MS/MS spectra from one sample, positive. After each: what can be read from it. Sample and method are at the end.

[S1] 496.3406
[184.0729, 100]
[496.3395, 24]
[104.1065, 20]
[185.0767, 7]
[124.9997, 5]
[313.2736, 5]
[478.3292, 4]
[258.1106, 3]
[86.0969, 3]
Lipid: LPC 16:0 (C24H50NO7P, [M+H]+). Retention 421 s.
Peak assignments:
- 104.1065 C5H14NO+
- 124.9997 C2H6O4P+
- 184.0729 C5H15NO4P+
- 313.2736 C19H37O3+
- 478.3292 C24H49NO6P+
- 496.3395 C24H51NO7P+ precursor

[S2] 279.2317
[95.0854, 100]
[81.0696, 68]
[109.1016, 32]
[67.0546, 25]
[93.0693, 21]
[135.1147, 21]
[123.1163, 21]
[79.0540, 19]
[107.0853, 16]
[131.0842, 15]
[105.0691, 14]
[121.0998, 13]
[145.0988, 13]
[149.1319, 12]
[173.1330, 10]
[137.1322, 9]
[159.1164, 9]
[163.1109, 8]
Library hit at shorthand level: FA 18:3 | C18H30O2 | [M+H]+. (fatty acid). Retention 424 s.
Peak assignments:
- 67.0546 C5H7+
- 79.0540 C6H7+
- 81.0696 C6H9+
- 93.0693 C7H9+
- 95.0854 C7H11+
- 105.0691 C8H9+
- 107.0853 C8H11+
- 109.1016 C8H13+
- 121.0998 C9H13+
- 123.1163 C9H15+
- 131.0842 C10H11+
- 137.1322 C10H17+
- 149.1319 C11H17+
- 163.1109 C11H15O+

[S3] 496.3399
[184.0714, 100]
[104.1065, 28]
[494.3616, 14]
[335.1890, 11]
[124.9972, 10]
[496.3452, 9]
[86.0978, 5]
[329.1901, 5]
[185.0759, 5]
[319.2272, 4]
Level 3: LPC 16:0 | C24H50NO7P | [M+H]+. Retention 425 s.
Peak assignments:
- 104.1065 C5H14NO+
- 184.0714 C9H12O4+•

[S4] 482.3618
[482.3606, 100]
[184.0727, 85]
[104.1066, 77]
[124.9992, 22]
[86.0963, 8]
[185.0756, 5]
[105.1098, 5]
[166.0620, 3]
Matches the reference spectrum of LPC O-16:0: C24H52NO6P, ion [M+H]+. Class: ether lysophosphatidylcholine. Retention 430 s.
Peak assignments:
- 86.0963 C5H12N+
- 104.1066 C5H14NO+
- 124.9992 C2H6O4P+
- 166.0620 C5H13NO3P+
- 184.0727 C5H15NO4P+
- 482.3606 C24H53NO6P+ precursor

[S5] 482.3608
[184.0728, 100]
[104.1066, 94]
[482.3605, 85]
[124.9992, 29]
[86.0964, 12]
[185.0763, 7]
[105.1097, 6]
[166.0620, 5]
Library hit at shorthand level: LPC O-16:0 | C24H52NO6P | [M+H]+. Compound class: ether lysophosphatidylcholine. Retention 431 s.
Peak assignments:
- 86.0964 C5H12N+
- 104.1066 C5H14NO+
- 124.9992 C2H6O4P+
- 166.0620 C5H13NO3P+
- 184.0728 C5H15NO4P+
- 482.3605 C24H53NO6P+ precursor

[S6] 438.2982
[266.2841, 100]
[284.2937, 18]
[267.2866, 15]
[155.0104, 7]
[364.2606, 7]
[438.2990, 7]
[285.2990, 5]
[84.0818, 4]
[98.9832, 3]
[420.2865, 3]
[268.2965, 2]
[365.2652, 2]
[M+H]+ of LPE O-16:1, C21H44NO6P; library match, given at the level the spectrum supports. Compound class: ether lysophosphatidylethanolamine. Retention 434 s.
Peak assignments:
- 98.9832 H4O4P+
- 155.0104 C3H8O5P+
- 266.2841 C18H36N+
- 284.2937 C18H38NO+
- 364.2606 C18H39NO4P+
- 420.2865 C21H43NO5P+
- 438.2990 C21H45NO6P+ precursor

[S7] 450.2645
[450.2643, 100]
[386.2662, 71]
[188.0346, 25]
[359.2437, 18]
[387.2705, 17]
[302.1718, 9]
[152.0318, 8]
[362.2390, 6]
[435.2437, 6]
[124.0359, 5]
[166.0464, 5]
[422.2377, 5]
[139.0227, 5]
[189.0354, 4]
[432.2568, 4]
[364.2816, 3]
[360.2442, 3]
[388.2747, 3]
Ion C23H41NNaO4S+, likely [M+Na]+ of C23H41NO4S; structure open. Likely class: Carboxylic acids and derivatives. Confidence 0.95. Retention 436 s.
Peak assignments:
- 124.0359 C4H7NNaO2+
- 152.0318 C5H7NNaO3+
- 166.0464 C6H9NNaO3+
- 302.1718 C16H25NNaO3+
- 359.2437 C20H34NNaO3+•
- 386.2662 C22H37NNaO3+
- 450.2643 C23H41NNaO4S+ precursor

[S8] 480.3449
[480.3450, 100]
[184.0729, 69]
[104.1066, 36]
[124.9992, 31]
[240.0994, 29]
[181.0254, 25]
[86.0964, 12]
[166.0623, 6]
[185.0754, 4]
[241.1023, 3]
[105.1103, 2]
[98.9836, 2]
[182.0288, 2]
Composition C24H51NO6P+; not identified further. Likely class: Glycerophospholipids. Confidence 1.00. Retention 437 s.
Peak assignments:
- 86.0964 C5H12N+
- 104.1066 C5H14NO+
- 124.9992 C2H6O4P+
- 166.0623 C5H13NO3P+
- 181.0254 C5H10O5P+
- 184.0729 C5H15NO4P+
- 240.0994 C8H19NO5P+
- 480.3450 C24H51NO6P+ precursor

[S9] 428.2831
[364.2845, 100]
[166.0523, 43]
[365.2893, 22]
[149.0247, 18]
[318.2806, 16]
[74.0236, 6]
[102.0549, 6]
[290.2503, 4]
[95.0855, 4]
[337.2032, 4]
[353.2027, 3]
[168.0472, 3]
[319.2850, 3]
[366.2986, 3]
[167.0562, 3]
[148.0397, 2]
Ion C23H42NO4S+, likely [M+H]+ of C23H41NO4S; structure open. Likely class: Carboxylic acids and derivatives. Confidence 0.99. Retention 437 s.
Peak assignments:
- 74.0236 C2H4NO2+
- 102.0549 C4H8NO2+
- 166.0523 C5H12NO3S+

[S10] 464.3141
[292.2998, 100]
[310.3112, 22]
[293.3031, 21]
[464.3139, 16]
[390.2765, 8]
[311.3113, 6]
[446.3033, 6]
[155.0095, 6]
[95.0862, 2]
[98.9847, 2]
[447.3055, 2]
Ion C23H47NO6P+, likely [M+H]+ of C23H46NO6P; structure open. Likely class: Glycerophospholipids. Confidence 0.99. Retention 441 s.
Ranked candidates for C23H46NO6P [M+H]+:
- CCCCCC=CCC=CCCCCCCCCNCCOP(=O)(O)OCC(O)CO (in silico) 14%
- other 86%
Peak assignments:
- 155.0095 C3H8O5P+
- 292.2998 C20H38N+
- 390.2765 C20H41NO4P+
- 446.3033 C23H45NO5P+
- 464.3139 C23H47NO6P+ precursor

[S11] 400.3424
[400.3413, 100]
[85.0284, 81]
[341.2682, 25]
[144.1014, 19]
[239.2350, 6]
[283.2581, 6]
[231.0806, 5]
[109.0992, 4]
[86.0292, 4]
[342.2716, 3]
Fragments are those of a acylcarnitine. Mass fits CAR 16:0, C23H45NO4, as [M+H]+. Retention 444 s.
Peak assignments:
- 85.0284 C4H5O2+
- 144.1014 C7H14NO2+
- 239.2350 C16H31O+
- 341.2682 C20H37O4+
- 400.3413 C23H46NO4+ precursor

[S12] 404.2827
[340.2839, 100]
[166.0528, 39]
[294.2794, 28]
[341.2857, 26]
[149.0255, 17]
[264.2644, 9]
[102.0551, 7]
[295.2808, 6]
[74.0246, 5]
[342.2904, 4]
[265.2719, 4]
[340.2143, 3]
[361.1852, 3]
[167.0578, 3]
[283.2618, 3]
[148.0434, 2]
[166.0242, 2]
Ion C21H42NO4S+, likely [M+H]+ of C21H41NO4S; structure open. Likely class: Carboxylic acids and derivatives. Confidence 0.97. Retention 450 s.
Ranked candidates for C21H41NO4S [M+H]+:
- 2-(hexadecanoylamino)-4-methylsulfinylbutanoic acid, CCCCCCCCCCCCCCCC(=O)NC(CCS(C)=O)C(=O)O (in silico) 14%
- other 86%
Peak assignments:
- 102.0551 C4H8NO2+
- 166.0528 C5H12NO3S+
- 294.2794 C19H36NO+
- 340.2839 C20H38NO3+

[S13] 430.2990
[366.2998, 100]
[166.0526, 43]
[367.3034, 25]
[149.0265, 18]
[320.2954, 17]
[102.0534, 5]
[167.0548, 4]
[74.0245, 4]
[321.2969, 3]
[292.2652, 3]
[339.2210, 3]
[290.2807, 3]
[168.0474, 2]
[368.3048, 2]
Ion C23H44NO4S+, likely [M+H]+ of C23H43NO4S; structure open. Likely class: Carboxylic acids and derivatives. Confidence 0.98. Retention 460 s.
Peak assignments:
- 149.0265 C5H9O3S+
- 166.0526 C5H12NO3S+
- 320.2954 C21H38NO+
- 366.2998 C22H40NO3+

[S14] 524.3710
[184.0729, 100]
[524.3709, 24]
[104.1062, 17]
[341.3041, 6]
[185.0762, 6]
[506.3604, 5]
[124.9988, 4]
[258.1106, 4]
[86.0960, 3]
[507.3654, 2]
Fragments are those of a lysophosphatidylcholine. Mass fits LPC 18:0, C26H54NO7P, as [M+H]+. Retention 460 s.
Peak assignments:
- 104.1062 C5H14NO+
- 184.0729 C5H15NO4P+
- 341.3041 C21H41O3+
- 506.3604 C26H53NO6P+
- 524.3709 C26H55NO7P+ precursor

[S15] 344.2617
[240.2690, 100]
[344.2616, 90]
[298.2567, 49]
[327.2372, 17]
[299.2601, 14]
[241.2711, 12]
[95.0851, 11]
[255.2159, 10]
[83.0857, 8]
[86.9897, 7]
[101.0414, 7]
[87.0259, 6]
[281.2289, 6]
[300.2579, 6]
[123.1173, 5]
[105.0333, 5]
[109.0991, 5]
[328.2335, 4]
Ion C19H38NO2S+, likely [M+H]+ of C19H37NO2S; structure open. Likely class: Carboxylic acids and derivatives. Confidence 0.97. Retention 470 s.
Ranked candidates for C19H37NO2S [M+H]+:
- CCCCCCCCCCCCCCCC1NC(C(=O)O)CS1 (in silico) 21%
- other 79%
Peak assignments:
- 83.0857 C6H11+
- 86.9897 C3H3OS+
- 87.0259 C4H7S+
- 95.0851 C7H11+
- 101.0414 C5H9S+
- 105.0333 C7H5O+
- 123.1173 C9H15+
- 240.2690 C16H34N+
- 281.2289 C18H33S+
- 298.2567 C18H36NS+
- 344.2616 C19H38NO2S+ precursor

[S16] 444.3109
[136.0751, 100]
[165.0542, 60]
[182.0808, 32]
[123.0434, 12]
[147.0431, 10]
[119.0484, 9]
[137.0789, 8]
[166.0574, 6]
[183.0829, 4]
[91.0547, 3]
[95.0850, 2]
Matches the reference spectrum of FA 18:2 amide of tyrosine: C27H41NO4, ion [M+H]+. Belongs to N-acyl amide. Retention 471 s.
Peak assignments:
- 91.0547 C7H7+
- 95.0850 C7H11+
- 119.0484 C8H7O+
- 123.0434 C7H7O2+
- 136.0751 C8H10NO+
- 147.0431 C9H7O2+
- 165.0542 C9H9O3+
- 182.0808 C9H12NO3+

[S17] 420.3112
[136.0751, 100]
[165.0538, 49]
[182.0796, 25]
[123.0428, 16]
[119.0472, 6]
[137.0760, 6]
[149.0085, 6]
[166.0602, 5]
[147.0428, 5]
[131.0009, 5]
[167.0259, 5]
C25H41NO4, seen as [M+H]+. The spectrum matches Tyr-C16:0, CCCCCCCCCCCCCCCC(=O)NC(Cc1ccc(O)cc1)C(=O)O (MSI level 2). Chain isomers are possible. (Organic acids and derivatives > Carboxylic acids and derivatives). Retention 486 s.
Peak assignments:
- 123.0428 C7H7O2+
- 136.0751 C8H10NO+
- 147.0428 C9H7O2+
- 165.0538 C9H9O3+
- 182.0796 C9H12NO3+

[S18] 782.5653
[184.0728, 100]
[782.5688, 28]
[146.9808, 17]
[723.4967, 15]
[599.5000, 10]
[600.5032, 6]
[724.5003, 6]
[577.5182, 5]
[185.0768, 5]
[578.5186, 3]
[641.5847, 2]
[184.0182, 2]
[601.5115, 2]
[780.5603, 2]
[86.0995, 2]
Composition C42H82NNaO8P+; not identified further. Likely class: Glycerophospholipids. Confidence 0.97. Retention 528 s.
Peak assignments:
- 146.9808 C2H5NaO4P+
- 577.5182 C37H69O4+
- 782.5688 C42H82NNaO8P+ precursor

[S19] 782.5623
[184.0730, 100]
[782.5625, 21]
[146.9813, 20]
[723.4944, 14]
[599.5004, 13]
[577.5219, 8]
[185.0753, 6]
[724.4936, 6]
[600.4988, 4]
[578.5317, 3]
Composition C42H82NNaO8P+; not identified further. Likely class: Glycerophospholipids. Confidence 0.97. Retention 529 s.
Peak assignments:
- 146.9813 C2H5NaO4P+
- 723.4944 C39H73NaO8P+
- 782.5625 C42H82NNaO8P+ precursor

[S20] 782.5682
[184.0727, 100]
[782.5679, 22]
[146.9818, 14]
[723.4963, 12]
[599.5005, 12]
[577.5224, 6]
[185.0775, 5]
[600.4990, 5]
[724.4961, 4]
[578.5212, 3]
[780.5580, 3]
Composition C42H82NNaO8P+; not identified further. Likely class: Glycerophospholipids. Confidence 0.97. Retention 538 s.
Peak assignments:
- 146.9818 C2H5NaO4P+
- 782.5679 C42H82NNaO8P+ precursor

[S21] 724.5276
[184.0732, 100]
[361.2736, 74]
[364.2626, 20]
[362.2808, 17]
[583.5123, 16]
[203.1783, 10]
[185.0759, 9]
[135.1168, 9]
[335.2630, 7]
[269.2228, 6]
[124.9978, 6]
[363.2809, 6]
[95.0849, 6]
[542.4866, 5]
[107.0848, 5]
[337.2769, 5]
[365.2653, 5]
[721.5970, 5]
Composition C41H75NO7P+; not identified further. Likely class: Glycerophospholipids. Confidence 0.99. Retention 571 s.
Peak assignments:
- 95.0849 C7H11+
- 107.0848 C8H11+
- 135.1168 C10H15+
- 184.0732 C5H15NO4P+
- 203.1783 C15H23+
- 361.2736 C23H37O3+
- 364.2626 C25H34NO+

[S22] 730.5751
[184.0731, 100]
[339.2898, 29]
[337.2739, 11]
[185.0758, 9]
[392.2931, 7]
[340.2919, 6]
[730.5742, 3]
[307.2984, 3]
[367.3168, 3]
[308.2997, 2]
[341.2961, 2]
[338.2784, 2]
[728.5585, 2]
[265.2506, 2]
Composition C41H81NO7P+; not identified further. Likely class: Glycerophospholipids. Confidence 0.91. Retention 594 s.
Peak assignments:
- 184.0731 C5H15NO4P+
- 337.2739 C21H37O3+
- 339.2898 C21H39O3+
- 730.5742 C41H81NO7P+ precursor

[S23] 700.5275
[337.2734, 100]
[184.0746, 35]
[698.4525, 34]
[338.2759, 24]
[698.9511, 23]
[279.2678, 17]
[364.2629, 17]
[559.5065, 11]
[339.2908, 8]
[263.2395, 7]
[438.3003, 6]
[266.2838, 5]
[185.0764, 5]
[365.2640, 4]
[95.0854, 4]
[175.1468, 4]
Composition C39H75NO7P+; not identified further. Likely class: Glycerophospholipids. Confidence 0.99. Retention 601 s.
Peak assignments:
- 184.0746 C12H10NO+
- 266.2838 C18H36N+
- 279.2678 C19H35O+
- 337.2734 C21H37O3+
- 364.2629 C25H34NO+
- 559.5065 C37H67O3+

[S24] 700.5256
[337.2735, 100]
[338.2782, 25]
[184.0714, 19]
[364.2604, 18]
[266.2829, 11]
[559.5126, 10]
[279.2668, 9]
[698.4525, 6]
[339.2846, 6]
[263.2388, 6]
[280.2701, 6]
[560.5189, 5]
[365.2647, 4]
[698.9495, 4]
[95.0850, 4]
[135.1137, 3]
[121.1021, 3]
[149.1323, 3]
Composition C39H75NO7P+; not identified further. Likely class: Glycerophospholipids. Confidence 1.00. Retention 603 s.
Peak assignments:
- 184.0714 C9H12O4+•
- 266.2829 C18H36N+
- 279.2668 C19H35O+
- 337.2735 C21H37O3+

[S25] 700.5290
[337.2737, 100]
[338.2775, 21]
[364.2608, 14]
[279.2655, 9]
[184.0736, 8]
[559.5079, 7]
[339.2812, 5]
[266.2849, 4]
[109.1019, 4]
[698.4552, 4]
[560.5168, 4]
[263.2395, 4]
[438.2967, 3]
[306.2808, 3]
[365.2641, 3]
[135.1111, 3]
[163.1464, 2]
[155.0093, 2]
Composition C39H75NO7P+; not identified further. Likely class: Glycerophospholipids. Confidence 1.00. Retention 608 s.
Peak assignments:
- 184.0736 C5H15NO4P+
- 337.2737 C21H37O3+
- 559.5079 C37H67O3+

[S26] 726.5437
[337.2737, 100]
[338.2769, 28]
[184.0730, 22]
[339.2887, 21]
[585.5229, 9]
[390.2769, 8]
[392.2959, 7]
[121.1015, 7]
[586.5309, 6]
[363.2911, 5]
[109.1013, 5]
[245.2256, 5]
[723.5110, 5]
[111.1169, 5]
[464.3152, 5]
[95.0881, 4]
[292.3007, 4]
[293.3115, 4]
Composition C41H77NO7P+; not identified further. Likely class: Glycerophospholipids. Confidence 0.99. Retention 626 s.
Peak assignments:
- 109.1013 C8H13+
- 111.1169 C8H15+
- 121.1015 C9H13+
- 184.0730 C5H15NO4P+
- 245.2256 C18H29+
- 337.2737 C21H37O3+
- 339.2887 C21H39O3+
- 585.5229 C39H69O3+
- 586.5309 C35H73NO3P+

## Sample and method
Source given for the study: food metagenome
Instrument: maXis
Extract: ethanol-water
Method: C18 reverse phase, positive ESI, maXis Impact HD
Material: food
Title: GFOP - Food - Plate1-26;28
Keywords: Food, Global FoodOmics, GFOP, Beverage
MassIVE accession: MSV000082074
